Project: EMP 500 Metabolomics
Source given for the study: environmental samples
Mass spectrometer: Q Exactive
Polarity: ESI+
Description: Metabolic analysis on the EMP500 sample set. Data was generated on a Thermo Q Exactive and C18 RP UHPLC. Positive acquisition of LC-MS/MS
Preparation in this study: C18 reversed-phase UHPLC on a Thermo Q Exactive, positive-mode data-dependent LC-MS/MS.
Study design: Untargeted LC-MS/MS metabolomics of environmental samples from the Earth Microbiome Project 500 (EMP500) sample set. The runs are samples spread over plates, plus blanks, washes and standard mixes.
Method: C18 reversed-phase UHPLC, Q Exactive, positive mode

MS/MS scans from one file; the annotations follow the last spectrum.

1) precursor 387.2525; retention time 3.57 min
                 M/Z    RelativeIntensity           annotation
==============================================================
             369.243                  100          C24H33O3+
             387.254                   31 C24H35O4+ (precursor)
              95.086                   28             C7H11+
              81.070                   24              C6H9+
             121.101                   22             C9H13+
             135.117                   21            C10H15+
             107.086                   20             C8H11+
             119.086                   19             C9H11+
             147.117                   18            C11H15+
              93.070                   16              C7H9+
             133.101                   16            C10H13+
             109.101                   16             C8H13+
             371.295                   15
             311.200                   15          C21H27O2+
             351.234                   15          C24H31O2+
             105.070                   15              C8H9+
             159.117                   14            C12H15+
              89.060                   13
             341.248                   13          C23H33O2+
              71.050                   12             C4H7O+
             149.133                   12            C11H17+
             161.132                   12            C12H17+
             145.101                   12            C11H13+
             131.086                   11            C10H11+
             370.240                   11
              79.054                   10              C6H7+
             185.133                   10            C14H17+
             173.096                   10           C12H13O+
              67.055                   10              C5H7+
             155.086                    9            C12H11+
             215.180                    9            C16H23+
             173.133                    9            C13H17+
              83.086                    9             C6H11+
             309.185                    9          C21H25O2+
             117.070                    9              C9H9+
             175.149                    9            C13H19+
2) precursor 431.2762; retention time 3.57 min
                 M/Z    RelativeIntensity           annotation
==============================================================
             431.278                  100 C24H40NaO5+ (precursor)
             413.267                   33        C24H38NaO4+
             414.267                    4
              89.060                    3
              81.070                    3              C6H9+
             109.101                    3             C8H13+
             107.085                    2             C8H11+
             105.070                    2              C8H9+
             119.085                    2             C9H11+
             133.086                    2
              95.086                    2             C7H11+
             121.101                    2             C9H13+
             133.065                    2             C9H9O+
              93.070                    2              C7H9+
             133.101                    2            C10H13+
              67.055                    2              C5H7+
              91.054                    2              C7H7+
             135.117                    2            C10H15+
             159.117                    2            C12H15+
              79.055                    1              C6H7+
             131.085                    1            C10H11+
              55.055                    1              C4H7+
             147.117                    1
             200.092                    1
             145.101                    1
              69.070                    1
             117.070                    1
             173.133                    1
             177.111                    1
              83.086                    1
3) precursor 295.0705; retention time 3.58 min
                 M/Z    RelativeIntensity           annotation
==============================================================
             249.066                  100         C15H9N2O2+
             295.071                   91 C16H11N2O4+ (precursor)
             281.055                   80         C15H9N2O4+
             221.071                   38          C14H9N2O+
             266.069                   15       C15H10N2O3+•
             267.073                    8
             250.069                    7
             193.076                    6           C13H9N2+
             282.059                    5

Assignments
1 (387.2525): Ion formula C24H35O4+; adduct and structure open.
2 (431.2762): Ion C24H40NaO5+, likely [M+Na]+ of C24H40O5; structure open.
Structure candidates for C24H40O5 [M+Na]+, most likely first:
CC(CCC(=O)O)C1CCC2C3C(CCC12C)C1(C)CCC(O)CC1CC3(O)O, p=0.09
O=C(O)CCCC1CCC2C(CC(O)C2C=CC(O)CCC2CCCCC2)OC1, p=0.08
CC(CCC(=O)O)C1CCC2C3CCC4CCC(O)C(O)(O)C4(C)C3CCC12C, p=0.07
3beta,5alpha,6beta-Trihydroxycholan-24-oic Acid, CC(CCC(=O)O)C1CCC2C3CC(O)C4(O)CC(O)CCC4(C)C3CCC12C, p=0.05
3a,7a,14a-(OH)3-5b-cholanic acid, CC(CCC(=O)O)C1CCC2(O)C3C(O)CC4CC(O)CCC4(C)C3CCC12C, p=0.04
other, p=0.67
3 (295.0705): Ion formula C16H11N2O4+; adduct and structure open.
